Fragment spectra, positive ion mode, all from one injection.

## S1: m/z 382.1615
56.0500 15 C3H6N+
70.0655 56 C4H8N+
72.0811 42 C4H10N+
74.0604 79 C3H8NO+
84.0446 29 C4H6NO+
84.0809 64 C5H10N+
86.0966 41 C5H12N+
88.0394 10 C3H6NO2+
101.0711 18 C4H9N2O+
102.0550 11 C4H8NO2+
110.0600 11 C6H8NO+
110.0712 17 C5H8N3+
116.0705 39 C5H10NO2+
120.0808 92 C8H10N+
129.0658 55 C5H9N2O2+
129.1021 24 C6H13N2O+
130.0864 14 C6H12NO2+
136.0755 11 C8H10NO+
145.0608 11 C5H9N2O3+
145.0974 23 C6H13N2O2+
166.0865 73 C9H12NO2+
171.0766 97 C7H11N2O3+
173.0555 11 C6H9N2O4+
189.0871 85 C7H13N2O4+ (loss of C10H11NO3)
200.0712 12 C12H10NO2+ (loss of C5H14N2O5)
217.0820 100 C8H13N2O5+ (loss of C9H11NO2)
238.1552 13 C12H20N3O2+ (loss of C5H4O5)
281.1132 22 C13H17N2O5+ (loss of C4H7NO2)
Likely formula C17H23N3O7 ([M+H]+, ion C17H24N3O7+). Retention 1.5 min.
Possible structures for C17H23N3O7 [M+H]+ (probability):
  0.09 Asp-Thr-Phe, CC(O)C(NC(=O)C(N)CC(=O)O)C(=O)NC(Cc1ccccc1)C(=O)O
  0.07 Ser-Glu-Phe, NC(CO)C(=O)NC(CCC(=O)O)C(=O)NC(Cc1ccccc1)C(=O)O
  0.04 Glu-Ser-Phe, NC(CCC(=O)O)C(=O)NC(CO)C(=O)NC(Cc1ccccc1)C(=O)O
  0.80 something else

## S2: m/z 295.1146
70.0655 2
74.0603 5 C3H8NO+
84.0809 3
86.0965 30 C5H12N+
116.0706 10 C5H10NO2+ (loss of C6H5N5O2)
134.0812 33 C5H12NO3+ (loss of C6H3N5O)
136.0618 100 C5H6N5+ (loss of C6H9NO4)
136.0861 2
137.0662 5
162.0411 53 C6H4N5O+ (loss of C5H11NO3)
163.0455 3
182.0810 2
295.1145 5 C11H15N6O4+ (precursor)
Likely formula C11H14N6O4 ([M+H]+, ion C11H15N6O4+). Retention 1.7 min.
Possible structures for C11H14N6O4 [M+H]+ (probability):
  0.21 COC(=O)C(NC(=O)Nc1ncnc2nc[nH]c12)C(C)O (in silico)
  0.79 something else

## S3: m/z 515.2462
70.0655 69 C4H8N+
72.0811 41 C4H10N+
84.0446 16 C4H6NO+
84.0810 44 C5H10N+
86.0966 92 C5H12N+
87.0554 8 C3H7N2O+
88.0395 7 C3H6NO2+
102.0552 13 C4H8NO2+
110.0712 16 C5H8N3+
116.0706 59 C5H10NO2+
127.0500 19 C5H7N2O2+
129.1021 20 C6H13N2O+
130.0861 11 C6H12NO2+
141.0657 8 C6H9N2O2+
155.0450 17 C6H7N2O3+
156.0765 11 C6H10N3O2+
172.0717 61 C6H10N3O3+
185.1646 7 C10H21N2O+
201.1232 18 C9H17N2O3+
230.0777 7 C8H12N3O5+
252.0616 10 C10H10N3O5+
269.0874 13
270.0719 18 C10H12N3O6+
287.0984 100 C10H15N4O6+
337.1527 7
355.1615 13 C15H23N4O6+ (loss of C6H12N2O3)
372.1887 19 C15H26N5O6+ (loss of C6H9NO3)
400.1830 12 C16H26N5O7+ (loss of C5H9NO2)
Likely formula C21H34N6O9 ([M+H]+, ion C21H35N6O9+). Retention 1.8 min.

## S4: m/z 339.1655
70.0647 15 C4H8N+
72.0802 7 C4H10N+
84.0436 4 C4H6NO+
84.0800 17 C5H10N+
86.0956 19 C5H12N+
95.0603 3
110.0715 4
114.0661 4
116.0706 8 C5H10NO2+
120.0807 9 C8H10N+
129.1022 6 C6H13N2O+
130.0862 4 C6H12NO2+
136.0757 4 C8H10NO+
141.0659 7 C6H9N2O2+ (loss of C9H14N2O3)
162.1026 9 C9H12N3+ (loss of C6H11NO5)
166.0866 3
188.0818 21 C10H10N3O+ (loss of C5H13NO4)
195.0763 8 C9H11N2O3+ (loss of C6H12N2O2)
213.0867 8 C9H13N2O4+ (loss of C6H10N2O)
247.1792 3
265.1902 4
278.1497 6 C14H20N3O3+ (loss of CH3NO2)
292.2015 12
293.2070 3
296.1598 7 C14H22N3O4+ (loss of HNCO)
322.1393 100 C15H20N3O5+ (loss of NH3)
323.1423 19
339.1662 30 C15H23N4O5+ (precursor)
Formula C15H22N4O5 ([M+H]+), rings plus double bonds: 7. No structure assigned. Retention 1.8 min.

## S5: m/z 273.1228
70.0655 11 C4H8N+
72.0811 4 C4H10N+
84.0810 12 C5H10N+ (loss of C10H7NO3)
86.0966 11 C5H12N+ (loss of C10H5NO3)
88.0394 4 C3H6NO2+ (loss of C12H11NO)
91.0542 6 C7H7+ (loss of C8H10N2O3)
105.0700 7 C8H9+ (loss of C7H8N2O3)
119.0491 4 C8H7O+ (loss of C7H10N2O2)
120.0807 3 C8H10N+ (loss of C7H7NO3)
130.0866 4 C6H12NO2+ (loss of C9H5NO)
133.0648 4 C9H9O+ (loss of C6H8N2O2)
137.0598 3 C8H9O2+ (loss of C7H8N2O)
151.0751 5 C9H11O2+ (loss of C6H6N2O)
169.0970 4 C8H13N2O2+ (loss of C7H4O)
179.0702 5 C10H11O3+ (loss of C5H6N2)
182.1172 4
195.0915 7 C13H11N2+ (loss of C2H6O3)
197.0804 6
209.1070 4 C14H13N2+ (loss of CH2O2 + H2O)
210.1485 5
228.1244 3
228.1597 7
237.1023 7 C15H13N2O+ (loss of 2 H2O)
255.1128 13 C15H15N2O2+ (loss of H2O)
256.1182 4
256.1907 4
257.0833 3
273.1230 100 C15H17N2O3+ (precursor)
Likely formula C15H16N2O3 ([M+H]+, ion C15H17N2O3+). Retention 1.9 min.
Possible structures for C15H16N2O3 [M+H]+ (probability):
  0.13 4-(9H-Pyrido[3,4-b]indol-1-yl)-1,2,4-butanetriol, OCC(O)CC(O)c1nccc2c1[nH]c1ccccc12
  0.05 OCC(O)C(O)Cc1nccc2c1[nH]c1ccccc12 (in silico)
  0.82 something else

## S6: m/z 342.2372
55.0548 4 C4H7+
70.0654 83 C4H8N+
72.0810 30 C4H10N+
81.0701 5 C6H9+
84.0443 4 C4H6NO+
84.0809 24 C5H10N+
86.0965 71 C5H12N+
88.0395 5 C3H6NO2+
107.0490 5 C7H7O+
110.0714 5 C5H8N3+
114.0661 4 C4H8N3O+
116.0706 19 C5H10NO2+
120.0806 5 C8H10N+
129.1018 5 C6H13N2O+
130.0862 100 C6H12NO2+
131.0902 5
133.0601 6 C4H9N2O3+
140.0703 5 C7H10NO2+
183.1492 22 C10H19N2O+ (loss of C7H13NO3)
185.1647 25 C10H21N2O+ (loss of C7H11NO3)
199.1080 4 C9H15N2O3+ (loss of C8H17NO)
211.1449 9 C11H19N2O2+ (loss of C6H13NO2)
212.0917 4 C10H14NO4+ (loss of C7H18N2)
213.1603 6 C11H21N2O2+ (loss of C6H11NO2)
217.1225 11 C14H17O2+ (loss of C3H15N3O2)
227.1033 7 C10H15N2O4+ (loss of C7H17N)
229.1547 23 C11H21N2O3+ (loss of C6H11NO)
342.2359 6 C17H32N3O4+ (precursor)
Composition C17H32N3O4+; not identified further. Retention 2.3 min.

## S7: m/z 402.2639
70.0654 14 C4H8N+
72.0811 9 C4H10N+
81.0699 3 C6H9+
84.0810 14 C5H10N+
86.0965 20 C5H12N+
93.0697 4 C7H9+
95.0489 4 C6H7O+
95.0853 4 C7H11+
105.0696 3 C8H9+
107.0490 3 C7H7O+
107.0852 3 C8H11+
109.0644 4 C7H9O+
110.0711 3
112.0756 3 C6H10NO+
116.0706 9 C5H10NO2+
120.0807 6 C8H10N+
121.1011 4
124.0753 3 C7H10NO+
129.1019 3
130.0860 4 C6H12NO2+
137.0957 3 C9H13O+
149.0954 3 C10H13O+
260.0907 13 C14H14NO4+ (loss of C10H22)
261.0939 4
338.1012 3
340.2627 3 C23H34NO+ (loss of CH2O3)
384.2564 8
402.2630 100 C24H36NO4+ (precursor)
Likely formula C24H35NO4 ([M+H]+, ion C24H36NO4+). Retention 2.7 min.

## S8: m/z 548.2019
70.0655 49 C4H8N+
72.0810 19 C4H10N+
84.0809 24 C5H10N+
86.0965 51 C5H12N+
91.0542 8 C7H7+
107.0492 15 C7H7O+
110.0712 18 C5H8N3+
116.0707 22 C5H10NO2+
119.0492 7 C8H7O+
119.0730 9
120.0807 20 C8H10N+
129.1021 9 C6H13N2O+
136.0758 100 C8H10NO+
137.0789 7
156.0771 9 C6H10N3O2+
180.1020 8 C10H14NO2+
187.1073 17 C8H15N2O3+
269.1280 45 C16H17N2O2+
270.1311 8
298.1059 7 C17H16NO4+
311.1393 15 C18H19N2O3+
315.1333 23 C17H19N2O4+
339.1343 7 C19H19N2O4+
357.1454 36 C19H21N2O5+ (loss of C10H9NO3)
358.1465 7
385.1396 34 C20H21N2O6+ (loss of C9H9NO2)
386.1424 10
461.1725 8 C26H25N2O6+ (loss of C3H5NO2)
Likely formula C29H29N3O8 ([M+H]+, ion C29H30N3O8+). Class: Carboxylic acids and derivatives. Retention 2.7 min.
Possible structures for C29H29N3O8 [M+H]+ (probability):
  0.36 CC(=O)NC1Cc2cccc(c2)Oc2cc(ccc2O)CC(C(=O)O)NC(=O)C(Cc2ccc(O)cc2)NC1=O
  0.20 CC(=O)NC1Cc2ccc(cc2)Oc2cc(ccc2O)CC(C(=O)O)N=C(O)C(Cc2ccc(O)cc2)N=C1O
  0.44 something else

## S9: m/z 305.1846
67.0546 4 C5H7+
69.0702 3
81.0701 6 C6H9+
84.0810 5 C5H10N+
93.0700 3
95.0855 11 C7H11+
107.0853 3
108.0808 7 C7H10N+ (loss of C10H15NO3)
109.1012 4
120.0809 4
124.0757 9 C7H10NO+ (loss of C10H15NO2)
133.1013 3
138.0913 17 C8H12NO+ (loss of C9H13NO2)
147.1168 7 C11H15+ (loss of C6H10N2O3)
166.0863 28 C9H12NO2+ (loss of C8H13NO)
167.0904 3
168.1016 4
180.1019 100 C10H14NO2+ (loss of C7H11NO)
181.1055 14
240.1405 3
245.1277 4
245.1646 16 C15H21N2O+ (loss of C2H4O2)
246.1682 3
258.1518 3
271.1530 4
287.1382 7
289.1467 5
305.1857 12 C17H25N2O3+ (precursor)
Composition C17H25N2O3+; not identified further. Retention 2.9 min.

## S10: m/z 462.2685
81.0700 14 C6H9+
93.0698 13 C7H9+
95.0854 16 C7H11+
105.0698 13 C8H9+
107.0855 16 C8H11+
119.0855 15 C9H11+
121.1012 13
126.0219 100 C2H8NO3S+
133.0316 12 C5H9O2S+
133.1012 14
145.1011 18 C11H13+
147.1169 12 C11H15+
150.0584 28 C5H12NO2S+
157.1009 13 C12H13+
159.1169 23 C12H15+
173.1321 12 C13H17+
180.1018 20 C10H14NO2+
185.1323 16 C14H17+
199.1482 24 C15H19+
208.0639 28 C7H14NO4S+
209.1325 34 C16H17+
213.1637 19 C16H21+
227.1435 31 C16H19O+
227.1790 15 C17H23+
319.2418 36 C24H31+ (loss of C2H9NO4S)
337.2523 70 C24H33O+ (loss of C2H7NO3S)
338.2557 18
462.2657 68 C26H40NO4S+ (precursor)
Tentative composition C26H40NO4S+. Retention 3.1 min.

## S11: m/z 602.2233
70.0654 24
72.0810 20
84.0808 31
86.0965 29
95.0854 14 C7H11+
116.0704 22
120.0806 9
137.0597 100 C8H9O2+
140.0684 8
149.0595 18 C9H9O2+
159.1171 8 C12H15+
161.0599 16 C10H9O2+
177.0538 9 C10H9O3+
180.1012 8 C10H14NO2+
203.0698 44 C12H11O3+
219.0656 23 C12H11O4+
221.0815 8 C12H13O4+
265.0856 32 C17H13O3+
297.1111 28 C18H17O4+
301.1062 41 C17H17O5+
302.1095 15
313.1063 42 C18H17O5+
325.1078 44 C19H17O5+
326.1121 18
331.1182 15 C18H19O6+
531.1647 21 C30H27O9+ (loss of H9NO3)
549.1738 31 C30H29O10+ (loss of 2 H2O + NH3)
567.1862 15 C30H31O11+ (loss of H2O + NH3)
Composition C30H36NO12+; not identified further. Retention 3.4 min.

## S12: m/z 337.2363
67.0546 32 C5H7+
69.0702 53 C5H9+
81.0701 100 C6H9+
83.0493 42 C5H7O+
83.0855 34 C6H11+
93.0699 62 C7H9+
95.0855 84 C7H11+
97.1012 30
105.0700 32 C8H9+
107.0855 64 C8H11+
109.1012 81 C8H13+
119.0852 47 C9H11+
121.1010 70
123.0803 31
123.1166 61 C9H15+
125.0596 30 C7H9O2+
125.0960 32 C8H13O+
133.1009 41
135.0803 32
135.1167 43 C10H15+
145.1011 30 C11H13+ (loss of C9H20O4)
147.1167 35 C11H15+ (loss of C9H18O4)
149.1324 32 C11H17+ (loss of C9H16O4)
153.0908 35
165.0908 32
277.2149 40
301.2156 43 C20H29O2+ (loss of 2 H2O)
319.2281 75
C20H34O5, [M+H-H2O]+: CC1CCC2(CO)C(C(=O)O)=CCCC2C1(C)CCC(CO)CCO or an isomer (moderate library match). Belongs to Lipids and lipid-like molecules > Prenol lipids. Retention 3.5 min.

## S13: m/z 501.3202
81.0700 60 C6H9+
93.0699 49 C7H9+
95.0855 100 C7H11+
105.0700 57 C8H9+
107.0854 77 C8H11+
109.1013 52 C8H13+
111.0439 37 C6H7O2+
119.0855 85 C9H11+
121.1012 71
131.0856 42 C10H11+
133.1010 89
135.1167 50 C10H15+
145.1012 83 C11H13+
147.1168 67 C11H15+
157.1011 50 C12H13+
159.1167 94 C12H15+
161.1327 64 C12H17+
171.1170 58 C13H15+
173.1324 89 C13H17+
175.1479 71 C13H19+
185.1325 55
187.1480 70 C14H19+
199.1481 51 C15H19+
203.1430 55
215.1431 42 C15H19O+
221.1528 35 C14H21O2+
231.1383 43 C15H19O2+
501.3215 55 C30H45O6+ (precursor)
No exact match. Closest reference: a known compound, CC1(C(=O)O)CCC2(C)CCC3(C)C(=C2C1)CC(=O)C1C2(C)CCC(=O)C(C)(C)C2CCC13C ([M+H]+ 469.3312), shifted by +31.9898 (+O2). That gives C30H44O6 ([M+H]+). The formula is firmer than the structure. Retention 3.7 min.

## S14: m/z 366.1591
69.0701 3
71.0494 2
99.0440 4
117.0545 7 C5H9O3+
182.0494 60 C6H8N5S+ (loss of C10H16O3)
183.0530 4
194.0493 27 C7H8N5S+ (loss of C9H16O3)
250.1118 100 C11H16N5S+ (loss of C5H8O3)
251.1148 14
366.1594 16 C16H24N5O3S+ (precursor)
Likely formula C16H23N5O3S ([M+H]+, ion C16H24N5O3S+). Class: Purine nucleosides. Retention 3.8 min.
Possible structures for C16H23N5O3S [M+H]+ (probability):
  0.19 CSc1nc(NCC=C(C)C)c2ncn(C3CC(O)C(CO)O3)c2n1 (in silico)
  0.81 something else

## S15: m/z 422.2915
81.0700 11 C6H9+
84.0810 7
93.0698 9 C7H9+
95.0856 14 C7H11+
107.0856 12 C8H11+
109.1012 9 C8H13+
119.0856 10 C9H11+
121.1012 9
133.1011 7
135.1167 7 C10H15+
145.1012 11 C11H13+
147.1166 8 C11H15+
157.1011 8 C12H13+
159.1170 11 C12H15+
173.1323 7 C13H17+
199.1480 7 C15H19+
209.1331 8 C16H17+
227.1431 7 C16H19O+ (loss of C8H21NO4)
323.2370 8 C23H31O+ (loss of CH9NO4)
333.2211 22 C24H29O+ (loss of H11NO4)
351.2321 52 C24H31O2+ (loss of H9NO3)
352.2350 12
369.2424 65 C24H33O3+ (loss of 2 H2O + NH3)
370.2457 16
387.2531 100 C24H35O4+ (loss of H2O + NH3)
388.2563 20
405.2644 34 C24H37O5+ (loss of NH3)
406.2679 10
Composition C24H40NO5+; not identified further. Class: Steroids and steroid derivatives. Retention 3.8 min.

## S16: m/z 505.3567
81.0700 56 C6H9+
93.0698 37 C7H9+
95.0855 100 C7H11+
105.0699 41 C8H9+
107.0855 74 C8H11+
109.1012 60 C8H13+
119.0855 67 C9H11+
121.1011 65
133.1011 68
135.1167 49 C10H15+
145.1012 62 C11H13+
147.1167 69 C11H15+
149.1325 33 C11H17+
157.1012 33 C12H13+
159.1168 80 C12H15+
161.1325 84 C12H17+
171.1167 33 C13H15+
173.1325 87 C13H17+
175.1481 85 C13H19+
185.1324 38 C14H17+
187.1480 70 C14H19+
189.1636 46 C14H21+
191.1429 44 C13H19O+
199.1479 39 C15H19+
201.1636 40 C15H21+
217.1588 40 C15H21O+
221.1536 38
451.3243 37
Formula C33H45FN2O ([M+H]+), rings plus double bonds: 12. No structure assigned. Retention 4.0 min.

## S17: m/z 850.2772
81.0337 3
109.0284 22 C6H5O2+
127.0391 12 C6H7O3+
147.0440 100 C9H7O2+
148.0472 8
169.0496 25 C8H9O4+
177.0543 10 C10H9O3+
255.0646 3
273.0750 8 C15H13O5+
315.0853 8 C17H15O6+
Likely formula C39H44O20 ([M+NH4]+, ion C39H48NO20+). Class: Carboxylic acids and derivatives. Retention 4.1 min.
Possible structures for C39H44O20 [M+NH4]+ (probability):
  0.07 COc1cc(C=CC(=O)OCC2OC(COC(C)=O)(OC3OC(COC(C)=O)C(OC(C)=O)C(O)C3OC(C)=O)C(OC(=O)C=Cc3ccc(O)cc3)C2O)ccc1O (in silico)
  0.05 COc1cc(C=CC(=O)OC2C(O)C(COC(=O)C=Cc3ccc(O)cc3)OC2(COC(C)=O)OC2OC(COC(C)=O)C(OC(C)=O)C(O)C2OC(C)=O)ccc1O (in silico)
  0.88 something else

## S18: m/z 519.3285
81.0701 72
93.0700 49 C7H9+
95.0855 100 C7H11+
105.0697 47 C8H9+
107.0854 68 C8H11+
109.1012 64
119.0854 81 C9H11+
121.1011 66
133.1012 82
135.1170 45 C10H15+
145.0608 40
145.1011 70 C11H13+
147.1168 80 C11H15+
157.1011 57 C12H13+
159.1170 88 C12H15+
161.1326 69 C12H17+
171.1170 58 C13H15+
173.1323 81 C13H17+
175.1481 73 C13H19+
177.0549 50
185.1328 49 C14H17+
187.1482 89 C14H19+
199.1485 61 C15H19+
201.1638 48 C15H21+
245.1533 39 C16H21O2+
367.3001 77
437.3071 51
483.3134 48
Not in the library, but it fragments like a known compound (CC1CCC2(C(=O)O)CCC3(C)C(=CCC4C5(C)C(O)C(O)C(O)C(C)(C)C5CCC43C)C2C1(C)O) offset by +13.9793 = +O -H2. Formula C30H46O7, [M+H]+. The scaffold is a hypothesis. Retention 4.2 min.

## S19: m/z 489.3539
81.0700 52 C6H9+
93.0699 33 C7H9+
95.0855 100 C7H11+
105.0699 42 C8H9+
107.0856 67 C8H11+
109.1013 60 C8H13+
119.0856 74 C9H11+
121.1012 61
131.0854 32 C10H11+
133.1012 58
135.1169 38 C10H15+
145.1011 64 C11H13+
147.1168 59 C11H15+
149.1328 34 C11H17+
152.0740 33
159.1170 78 C12H15+
161.1326 72 C12H17+
173.1326 74 C13H17+
175.1481 100 C13H19+
187.1482 61 C14H19+
189.1637 39 C14H21+
191.1428 38 C13H19O+
201.1635 50 C15H21+
205.1590 41 C14H21O+
215.1794 33 C16H23+
219.1744 38 C15H23O+
435.3279 33 C30H43O2+ (loss of 3 H2O)
453.3409 50
Likely formula C30H48O5 ([M+H]+, ion C30H49O5+). Class: Prenol lipids. Retention 4.4 min.

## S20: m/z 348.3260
58.0656 20 C3H8N+
67.0546 5 C5H7+
69.0702 3 C5H9+
81.0700 8 C6H9+
83.0855 2 C6H11+
91.0542 49 C7H7+
92.0574 5
93.0698 3 C7H9+
95.0855 8 C7H11+
105.0698 2 C8H9+
107.0856 4 C8H11+
109.1011 7 C8H13+
119.0855 5 C9H11+
121.1010 5
123.1168 3 C9H15+
135.1166 4 C10H15+
145.1010 3 C11H13+
147.1165 3 C11H15+
149.1322 2 C11H17+ (loss of C12H25NO)
161.1327 3 C12H17+ (loss of C11H25NO)
256.2631 23 C16H34NO+ (loss of C7H8)
257.2669 4
261.2208 3 C18H29O+ (loss of C5H13N)
277.2154 6
279.2309 8
280.2345 2
331.1904 3
348.3260 100 C23H42NO+ (precursor)
Likely formula C23H42NO ([M]+, ion C23H42NO+). Class: Benzene and substituted derivatives. Retention 4.4 min.
Possible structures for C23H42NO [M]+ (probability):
  0.20 C[N+](C)(CCCCCCCCCCCCCCO)Cc1ccccc1 (in silico)
  0.80 something else

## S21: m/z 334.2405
60.0449 29 C2H6NO+
70.0655 5 C4H8N+
71.0495 3
88.0758 4
95.0855 3
135.0474 5 C5H11O2S+ (loss of C12H25NO)
152.0740 20 C5H14NO2S+ (loss of C12H22O)
200.2007 3
249.1850 2
252.2320 28 C16H30NO+ (loss of CH6O2S)
253.2357 5
270.2424 100 C16H32NO2+ (loss of CH4OS)
271.2458 20
310.1704 3
316.2302 12 C17H34NO2S+ (loss of H2O)
317.2354 3
334.2405 6 C17H36NO3S+ (precursor)
Likely formula C17H35NO3S ([M+H]+, ion C17H36NO3S+). Retention 4.5 min.
Possible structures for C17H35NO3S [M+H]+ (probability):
  0.19 CCCCCCCCCCCC(=O)NC(CO)CCS(C)=O (in silico)
  0.81 something else

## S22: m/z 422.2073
84.0809 2
91.0542 2
118.0651 3
120.0808 11 C8H10N+
153.1022 3
186.1278 2
214.1227 3
229.1337 8 C14H17N2O+ (loss of C10H11NO3)
231.1492 100 C14H19N2O+ (loss of C10H9NO3)
232.1525 16
331.1803 2
333.1956 2
Tentative composition C24H28N3O4+. Retention 4.6 min.

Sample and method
Species: Mus musculus
MS platform: Q Exactive
Preparation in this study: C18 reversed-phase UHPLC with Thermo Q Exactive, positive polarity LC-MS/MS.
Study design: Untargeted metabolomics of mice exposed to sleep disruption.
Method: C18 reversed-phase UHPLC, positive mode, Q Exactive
Treatment: sleep disruption (group not specified)
Strain: C57BL/6N
Project: ONR MouseStudy
Tags: Sleep disruption
Accession: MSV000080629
